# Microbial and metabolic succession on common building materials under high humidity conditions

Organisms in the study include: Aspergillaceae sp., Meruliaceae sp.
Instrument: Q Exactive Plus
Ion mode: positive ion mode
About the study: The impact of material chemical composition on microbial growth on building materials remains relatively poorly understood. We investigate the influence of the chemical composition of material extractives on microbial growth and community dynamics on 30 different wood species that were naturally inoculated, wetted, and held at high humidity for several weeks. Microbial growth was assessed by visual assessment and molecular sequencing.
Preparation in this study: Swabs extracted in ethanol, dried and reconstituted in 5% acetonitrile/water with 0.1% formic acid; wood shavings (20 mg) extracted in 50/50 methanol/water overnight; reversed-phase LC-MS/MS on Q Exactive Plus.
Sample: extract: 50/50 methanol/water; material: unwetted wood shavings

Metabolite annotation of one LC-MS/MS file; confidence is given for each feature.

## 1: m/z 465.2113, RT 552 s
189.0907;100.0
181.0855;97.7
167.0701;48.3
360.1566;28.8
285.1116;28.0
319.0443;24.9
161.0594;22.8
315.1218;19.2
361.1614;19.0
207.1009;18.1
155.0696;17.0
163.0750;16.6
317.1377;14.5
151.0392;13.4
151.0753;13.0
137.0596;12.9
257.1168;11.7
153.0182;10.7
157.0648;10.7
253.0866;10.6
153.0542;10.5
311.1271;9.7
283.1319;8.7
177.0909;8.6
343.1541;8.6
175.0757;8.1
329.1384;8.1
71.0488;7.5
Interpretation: Ion C24H33O9+, likely [M+H]+ of C24H32O9; structure open.
Peak formulas, by exact mass: 360.1566 C20H24O6+•; 343.1541 C20H23O5+; 329.1384 C19H21O5+; 317.1377 C18H21O5+; 315.1218 C18H19O5+; 285.1116 C17H17O4+; 283.1319 C18H19O3+; 257.1168 C16H17O3+; 253.0866 C16H13O3+; 207.1009 C12H15O3+; 189.0907 C12H13O2+; 181.0855 C10H13O3+; 177.0909 C11H13O2+; 175.0757 C11H11O2+; 167.0701 C9H11O3+; 163.0750 C10H11O2+; 161.0594 C10H9O2+; 157.0648 C11H9O+; 155.0696 C8H11O3+; 153.0542 C8H9O3+; 153.0182 C7H5O4+; 151.0753 C9H11O2+; 151.0392 C8H7O3+; 137.0596 C8H9O2+; 71.0488 C4H7O+

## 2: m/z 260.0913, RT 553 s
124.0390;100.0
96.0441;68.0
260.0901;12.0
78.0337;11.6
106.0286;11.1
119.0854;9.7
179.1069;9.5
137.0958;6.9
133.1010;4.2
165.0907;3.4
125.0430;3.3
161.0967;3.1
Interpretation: Tentative composition C14H14NO4+.
Peak formulas, by exact mass: 260.0901 precursor; 124.0390 C6H6NO2+; 119.0854 C9H11+; 106.0286 C6H4NO+; 96.0441 C5H6NO+; 78.0337 C5H4N+

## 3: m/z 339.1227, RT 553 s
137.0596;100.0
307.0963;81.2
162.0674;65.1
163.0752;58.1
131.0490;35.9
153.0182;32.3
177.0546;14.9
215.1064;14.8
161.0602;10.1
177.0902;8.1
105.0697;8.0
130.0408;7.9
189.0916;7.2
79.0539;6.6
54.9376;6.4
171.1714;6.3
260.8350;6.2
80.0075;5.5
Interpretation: Tentative composition C20H19O5+.
Peak formulas, by exact mass: 307.0963 C19H15O4+ (CH4O lost); 215.1064 C14H15O2+; 189.0916 C12H13O2+; 177.0902 C11H13O2+; 177.0546 C10H9O3+; 163.0752 C10H11O2+; 162.0674 C10H10O2+•; 161.0602 C10H9O2+; 153.0182 C7H5O4+; 137.0596 C8H9O2+; 131.0490 C9H7O+; 105.0697 C8H9+; 79.0539 C6H7+

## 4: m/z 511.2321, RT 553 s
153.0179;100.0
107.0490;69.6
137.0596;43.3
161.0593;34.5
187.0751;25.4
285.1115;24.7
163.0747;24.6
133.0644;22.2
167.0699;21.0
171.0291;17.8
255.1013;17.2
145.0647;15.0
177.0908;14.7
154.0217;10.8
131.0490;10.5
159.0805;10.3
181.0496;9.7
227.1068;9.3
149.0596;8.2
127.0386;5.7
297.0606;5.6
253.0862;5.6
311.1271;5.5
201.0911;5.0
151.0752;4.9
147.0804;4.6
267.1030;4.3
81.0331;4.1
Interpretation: Tentative composition C29H35O8+.
Peak formulas, by exact mass: 311.1271 C19H19O4+; 297.0606 C13H13O8+; 285.1115 C17H17O4+; 255.1013 C16H15O3+; 253.0862 C16H13O3+; 227.1068 C15H15O2+; 201.0911 C13H13O2+; 187.0751 C12H11O2+; 181.0496 C9H9O4+; 177.0908 C11H13O2+; 171.0291 C7H7O5+; 167.0699 C9H11O3+; 163.0747 C10H11O2+; 161.0593 C10H9O2+; 159.0805 C11H11O+; 153.0179 C7H5O4+; 151.0752 C9H11O2+; 149.0596 C9H9O2+; 147.0804 C10H11O+; 145.0647 C10H9O+; 137.0596 C8H9O2+; 133.0644 C9H9O+; 131.0490 C9H7O+; 127.0386 C6H7O3+; 107.0490 C7H7O+; 81.0331 C5H5O+

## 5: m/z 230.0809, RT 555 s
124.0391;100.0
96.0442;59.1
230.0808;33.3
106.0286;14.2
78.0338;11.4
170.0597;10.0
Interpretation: Ion C13H12NO3+, likely [M+H]+ of C13H11NO3; structure open.
Structure candidates for C13H11NO3 [M+H]+, most likely first: 0.19 (4-methoxyphenyl) pyridine-2-carboxylate, COc1ccc(OC(=O)c2ccccn2)cc1; 0.04 (2-methoxyphenyl) pyridine-2-carboxylate, COc1ccccc1OC(=O)c1ccccn1; 0.77 none of these
Peak formulas, by exact mass: 230.0808 precursor; 170.0597 C11H8NO+ (C2H4O2 lost); 124.0391 C6H6NO2+; 106.0286 C6H4NO+; 96.0442 C5H6NO+; 78.0338 C5H4N+

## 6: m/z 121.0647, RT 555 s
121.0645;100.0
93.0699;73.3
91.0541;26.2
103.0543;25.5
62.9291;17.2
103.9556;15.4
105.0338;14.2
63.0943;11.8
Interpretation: The ion is C8H9O+. Possibly formed in the source.
Peak formulas, by exact mass: 121.0645 precursor; 105.0338 C7H5O+ (CH4 lost); 103.0543 C8H7+ (H2O lost); 93.0699 C7H9+ (CO lost); 91.0541 C7H7+ (CH2O lost)

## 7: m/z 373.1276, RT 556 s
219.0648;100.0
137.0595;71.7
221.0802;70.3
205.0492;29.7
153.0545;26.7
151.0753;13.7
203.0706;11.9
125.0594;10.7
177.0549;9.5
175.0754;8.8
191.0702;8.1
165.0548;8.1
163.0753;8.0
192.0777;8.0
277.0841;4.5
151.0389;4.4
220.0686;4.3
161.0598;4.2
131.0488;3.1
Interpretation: The ion is C20H21O7+.
Peak formulas, by exact mass: 221.0802 C12H13O4+; 219.0648 C12H11O4+; 205.0492 C11H9O4+; 203.0706 C12H11O3+; 191.0702 C11H11O3+; 177.0549 C10H9O3+; 175.0754 C11H11O2+; 165.0548 C9H9O3+; 163.0753 C10H11O2+; 161.0598 C10H9O2+; 153.0545 C8H9O3+; 151.0753 C9H11O2+; 151.0389 C8H7O3+; 137.0595 C8H9O2+; 125.0594 C7H9O2+

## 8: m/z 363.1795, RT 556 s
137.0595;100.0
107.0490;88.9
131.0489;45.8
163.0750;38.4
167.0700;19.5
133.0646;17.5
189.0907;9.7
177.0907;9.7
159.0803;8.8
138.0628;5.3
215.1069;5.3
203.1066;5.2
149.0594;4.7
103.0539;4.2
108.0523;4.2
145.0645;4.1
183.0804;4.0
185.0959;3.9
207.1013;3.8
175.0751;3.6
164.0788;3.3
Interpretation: Ion C20H27O6+, likely [M+H]+ of C20H26O6; structure open.
Peak formulas, by exact mass: 215.1069 C14H15O2+; 203.1066 C13H15O2+; 189.0907 C12H13O2+; 183.0804 C13H11O+; 177.0907 C11H13O2+; 167.0700 C9H11O3+; 163.0750 C10H11O2+; 159.0803 C11H11O+; 149.0594 C9H9O2+; 145.0645 C10H9O+; 137.0595 C8H9O2+; 133.0646 C9H9O+; 131.0489 C9H7O+; 107.0490 C7H7O+; 103.0539 C8H7+

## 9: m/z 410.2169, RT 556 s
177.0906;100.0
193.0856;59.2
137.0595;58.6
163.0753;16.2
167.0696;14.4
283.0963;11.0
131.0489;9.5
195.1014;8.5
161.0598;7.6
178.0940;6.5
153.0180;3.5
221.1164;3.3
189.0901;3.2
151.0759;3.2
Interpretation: Ion C21H32NO7+, likely [M+NH4]+ of C21H28O7; structure open.
Peak formulas, by exact mass: 195.1014 C11H15O3+; 193.0856 C11H13O3+; 177.0906 C11H13O2+; 167.0696 C9H11O3+; 163.0753 C10H11O2+; 161.0598 C10H9O2+; 137.0595 C8H9O2+; 131.0489 C9H7O+

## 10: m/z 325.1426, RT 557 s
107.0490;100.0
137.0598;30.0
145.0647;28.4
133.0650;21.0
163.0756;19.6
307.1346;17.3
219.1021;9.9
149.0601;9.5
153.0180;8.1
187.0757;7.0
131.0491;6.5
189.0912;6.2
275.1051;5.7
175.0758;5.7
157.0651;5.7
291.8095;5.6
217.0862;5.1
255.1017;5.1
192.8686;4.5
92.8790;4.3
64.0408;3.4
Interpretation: The ion is C20H21O4+.
Peak formulas, by exact mass: 255.1017 C16H15O3+ (C4H6O lost); 219.1021 C13H15O3+; 217.0862 C13H13O3+; 189.0912 C12H13O2+; 187.0757 C12H11O2+; 175.0758 C11H11O2+; 163.0756 C10H11O2+; 157.0651 C11H9O+; 153.0180 C7H5O4+; 149.0601 C9H9O2+; 145.0647 C10H9O+; 137.0598 C8H9O2+; 133.0650 C9H9O+; 131.0491 C9H7O+; 107.0490 C7H7O+

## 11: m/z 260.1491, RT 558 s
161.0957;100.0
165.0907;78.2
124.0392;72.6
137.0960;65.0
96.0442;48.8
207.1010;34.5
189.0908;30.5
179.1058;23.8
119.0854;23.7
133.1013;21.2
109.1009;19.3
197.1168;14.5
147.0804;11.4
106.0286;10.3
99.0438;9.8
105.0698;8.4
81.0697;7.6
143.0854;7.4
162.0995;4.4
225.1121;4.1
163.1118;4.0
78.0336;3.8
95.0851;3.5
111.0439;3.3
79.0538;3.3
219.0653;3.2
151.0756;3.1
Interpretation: The ion is C12H22NO5+.
Peak formulas, by exact mass: 225.1121 C12H17O4+ (H2O + NH3 lost); 207.1010 C12H15O3+ (2 H2O + NH3 lost); 197.1168 C11H17O3+ (CH5NO2 lost); 189.0908 C12H13O2+ (H9NO3 lost); 179.1058 C11H15O2+ (CH7NO3 lost); 165.0907 C10H13O2+ (C2H9NO3 lost); 163.1118 C11H15O+ (CH7NO4 lost); 161.0957 C11H13O+ (CH9NO4 lost); 147.0804 C10H11O+; 143.0854 C11H11+; 137.0960 C9H13O+; 133.1013 C10H13+; 119.0854 C9H11+; 109.1009 C8H13+; 105.0698 C8H9+; 99.0438 C5H7O2+; 81.0697 C6H9+

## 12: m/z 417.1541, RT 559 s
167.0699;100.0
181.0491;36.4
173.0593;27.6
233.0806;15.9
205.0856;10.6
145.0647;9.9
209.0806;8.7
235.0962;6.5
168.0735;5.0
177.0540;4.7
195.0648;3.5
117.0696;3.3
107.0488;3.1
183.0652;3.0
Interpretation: The ion is C22H25O8+. Likely class: Furanoid lignans.
Peak formulas, by exact mass: 235.0962 C13H15O4+; 233.0806 C13H13O4+; 209.0806 C11H13O4+; 205.0856 C12H13O3+; 181.0491 C9H9O4+; 177.0540 C10H9O3+; 173.0593 C11H9O2+; 167.0699 C9H11O3+; 145.0647 C10H9O+

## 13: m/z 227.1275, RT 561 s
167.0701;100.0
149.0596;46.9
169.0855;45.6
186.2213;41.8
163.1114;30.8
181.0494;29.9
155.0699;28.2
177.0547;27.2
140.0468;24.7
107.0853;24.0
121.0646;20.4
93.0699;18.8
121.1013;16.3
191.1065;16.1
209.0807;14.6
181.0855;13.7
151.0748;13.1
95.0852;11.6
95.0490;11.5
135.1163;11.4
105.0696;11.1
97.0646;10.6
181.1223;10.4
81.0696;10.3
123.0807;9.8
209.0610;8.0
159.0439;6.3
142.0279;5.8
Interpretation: Ion C12H19O4+, likely [M+H]+ of C12H18O4; structure open.
Peak formulas, by exact mass: 191.1065 C12H15O2+ (2 H2O lost); 181.1223 C11H17O2+ (CH2O2 lost); 181.0855 C10H13O3+ (C2H6O lost); 169.0855 C9H13O3+ (C3H6O lost); 167.0701 C9H11O3+ (C3H8O lost); 163.1114 C11H15O+ (CH2O2 + H2O lost); 155.0699 C8H11O3+ (C4H8O lost); 151.0748 C9H11O2+ (C3H8O2 lost); 149.0596 C9H9O2+ (C3H10O2 lost); 140.0468 C7H8O3+•; 135.1163 C10H15+ (C2H4O4 lost); 123.0807 C8H11O+; 121.1013 C9H13+; 121.0646 C8H9O+; 107.0853 C8H11+; 105.0696 C8H9+; 97.0646 C6H9O+; 95.0852 C7H11+; 95.0490 C6H7O+; 93.0699 C7H9+; 81.0696 C6H9+

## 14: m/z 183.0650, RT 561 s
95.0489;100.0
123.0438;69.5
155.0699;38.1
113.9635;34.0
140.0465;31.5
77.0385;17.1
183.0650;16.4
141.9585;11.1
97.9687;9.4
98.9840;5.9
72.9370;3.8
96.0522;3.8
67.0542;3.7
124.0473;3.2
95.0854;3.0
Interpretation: Ion C9H11O4+, likely [M+H]+ of C9H10O4; structure open.
Structure candidates for C9H10O4 [M+H]+, most likely first: 0.38 Syringaldehyde, COc1cc(C=O)cc(OC)c1O; 0.62 none of these
Peak formulas, by exact mass: 183.0650 precursor; 155.0699 C8H11O3+ (CO lost); 140.0465 C7H8O3+•; 123.0438 C7H7O2+ (C2H4O2 lost); 95.0489 C6H7O+ (C3H4O3 lost); 77.0385 C6H5+

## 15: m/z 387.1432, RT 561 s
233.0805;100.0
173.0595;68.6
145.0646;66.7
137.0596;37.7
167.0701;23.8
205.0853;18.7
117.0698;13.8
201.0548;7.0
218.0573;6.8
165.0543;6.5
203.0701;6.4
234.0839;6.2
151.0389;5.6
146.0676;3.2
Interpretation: The ion is C21H23O7+.
Peak formulas, by exact mass: 233.0805 C13H13O4+; 205.0853 C12H13O3+; 203.0701 C12H11O3+; 201.0548 C12H9O3+; 173.0595 C11H9O2+; 167.0701 C9H11O3+; 165.0543 C9H9O3+; 151.0389 C8H7O3+; 145.0646 C10H9O+; 137.0596 C8H9O2+; 117.0698 C9H9+

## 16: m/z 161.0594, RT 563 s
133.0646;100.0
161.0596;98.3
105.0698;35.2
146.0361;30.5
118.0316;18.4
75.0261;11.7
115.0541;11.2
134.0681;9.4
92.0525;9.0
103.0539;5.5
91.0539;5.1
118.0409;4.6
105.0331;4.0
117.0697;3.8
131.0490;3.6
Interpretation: The ion is C10H9O2+.
Peak formulas, by exact mass: 161.0596 precursor; 146.0361 C9H6O2+•; 133.0646 C9H9O+ (CO lost); 115.0541 C9H7+ (CH2O2 lost); 105.0698 C8H9+ (C2O2 lost); 103.0539 C8H7+ (C2H2O2 lost); 91.0539 C7H7+ (C3H2O2 lost)

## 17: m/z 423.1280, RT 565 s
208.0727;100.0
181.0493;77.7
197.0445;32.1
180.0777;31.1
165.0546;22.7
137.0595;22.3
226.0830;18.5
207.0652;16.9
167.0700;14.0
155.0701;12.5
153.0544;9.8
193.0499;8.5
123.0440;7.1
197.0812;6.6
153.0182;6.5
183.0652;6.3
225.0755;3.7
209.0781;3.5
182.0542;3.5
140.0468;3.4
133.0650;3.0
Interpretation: Ion C20H23O10+, likely [M+H]+ of C20H22O10; structure open.
Structure candidates for C20H22O10 [M+H]+, most likely first: 0.47 COc1cc(C(=O)C(CO)Oc2c(OC)cc(C(=O)O)cc2OC)cc(OC)c1O; 0.53 none of these
Peak formulas, by exact mass: 226.0830 C11H14O5+•; 208.0727 C11H12O4+•; 207.0652 C11H11O4+; 197.0812 C10H13O4+; 197.0445 C9H9O5+; 193.0499 C10H9O4+; 183.0652 C9H11O4+; 181.0493 C9H9O4+; 180.0777 C10H12O3+•; 167.0700 C9H11O3+; 165.0546 C9H9O3+; 155.0701 C8H11O3+; 153.0544 C8H9O3+; 153.0182 C7H5O4+; 137.0595 C8H9O2+; 123.0440 C7H7O2+

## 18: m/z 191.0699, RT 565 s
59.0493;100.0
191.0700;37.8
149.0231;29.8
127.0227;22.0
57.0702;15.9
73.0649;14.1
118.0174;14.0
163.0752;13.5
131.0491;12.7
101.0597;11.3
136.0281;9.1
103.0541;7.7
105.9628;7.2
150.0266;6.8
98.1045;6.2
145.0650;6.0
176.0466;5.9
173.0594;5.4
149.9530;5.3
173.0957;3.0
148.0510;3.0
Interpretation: The ion is C11H11O3+.
Peak formulas, by exact mass: 191.0700 precursor; 173.0594 C11H9O2+ (H2O lost); 163.0752 C10H11O2+ (CO lost); 149.0231 C8H5O3+ (C3H6 lost); 145.0650 C10H9O+ (CH2O2 lost); 131.0491 C9H7O+ (C2H4O2 lost); 103.0541 C8H7+ (C3H4O3 lost); 59.0493 C3H7O+

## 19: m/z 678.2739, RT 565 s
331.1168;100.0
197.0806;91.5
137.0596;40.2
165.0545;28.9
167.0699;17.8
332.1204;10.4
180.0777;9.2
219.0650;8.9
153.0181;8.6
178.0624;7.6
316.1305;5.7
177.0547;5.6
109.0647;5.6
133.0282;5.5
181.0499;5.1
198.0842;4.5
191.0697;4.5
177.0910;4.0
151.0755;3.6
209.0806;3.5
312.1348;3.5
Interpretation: Ion C33H44NO14+, likely [M+NH4]+ of C33H40O14; structure open.
Peak formulas, by exact mass: 331.1168 C18H19O6+; 219.0650 C12H11O4+; 197.0806 C10H13O4+; 191.0697 C11H11O3+; 181.0499 C9H9O4+; 177.0547 C10H9O3+; 167.0699 C9H11O3+; 165.0545 C9H9O3+; 153.0181 C7H5O4+; 137.0596 C8H9O2+; 133.0282 C8H5O2+; 109.0647 C7H9O+

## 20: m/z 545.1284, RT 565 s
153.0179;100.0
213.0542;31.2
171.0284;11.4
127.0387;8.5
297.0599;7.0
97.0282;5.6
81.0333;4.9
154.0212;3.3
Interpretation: The ion is C26H25O13+.
Peak formulas, by exact mass: 297.0599 C13H13O8+; 213.0542 C13H9O3+; 171.0284 C7H7O5+; 153.0179 C7H5O4+; 127.0387 C6H7O3+; 97.0282 C5H5O2+; 81.0333 C5H5O+

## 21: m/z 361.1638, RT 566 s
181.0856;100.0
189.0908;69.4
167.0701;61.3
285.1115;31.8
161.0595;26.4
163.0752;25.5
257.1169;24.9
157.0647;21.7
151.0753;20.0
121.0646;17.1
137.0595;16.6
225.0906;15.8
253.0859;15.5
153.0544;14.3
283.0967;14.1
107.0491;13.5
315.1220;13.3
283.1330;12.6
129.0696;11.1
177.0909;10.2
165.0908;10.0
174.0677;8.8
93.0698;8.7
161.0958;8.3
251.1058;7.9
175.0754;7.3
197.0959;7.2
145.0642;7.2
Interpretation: The ion is C20H25O6+.
Peak formulas, by exact mass: 315.1220 C18H19O5+ (C2H6O lost); 285.1115 C17H17O4+ (C3H8O2 lost); 283.1330 C18H19O3+ (C2H6O3 lost); 283.0967 C17H15O4+ (C3H10O2 lost); 257.1169 C16H17O3+; 251.1058 C17H15O2+; 225.0906 C15H13O2+; 197.0959 C14H13O+; 189.0908 C12H13O2+; 181.0856 C10H13O3+; 177.0909 C11H13O2+; 175.0754 C11H11O2+; 167.0701 C9H11O3+; 165.0908 C10H13O2+; 163.0752 C10H11O2+; 161.0958 C11H13O+; 161.0595 C10H9O2+; 157.0647 C11H9O+; 153.0544 C8H9O3+; 151.0753 C9H11O2+; 145.0642 C10H9O+; 137.0595 C8H9O2+; 129.0696 C10H9+; 121.0646 C8H9O+; 107.0491 C7H7O+; 93.0698 C7H9+

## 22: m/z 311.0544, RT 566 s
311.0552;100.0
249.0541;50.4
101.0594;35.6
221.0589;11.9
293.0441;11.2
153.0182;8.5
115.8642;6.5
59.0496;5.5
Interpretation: The ion is C17H11O6+.
Peak formulas, by exact mass: 311.0552 precursor; 293.0441 C17H9O5+ (H2O lost); 249.0541 C16H9O3+ (CH2O3 lost); 221.0589 C15H9O2+ (C2H2O4 lost); 153.0182 C7H5O4+
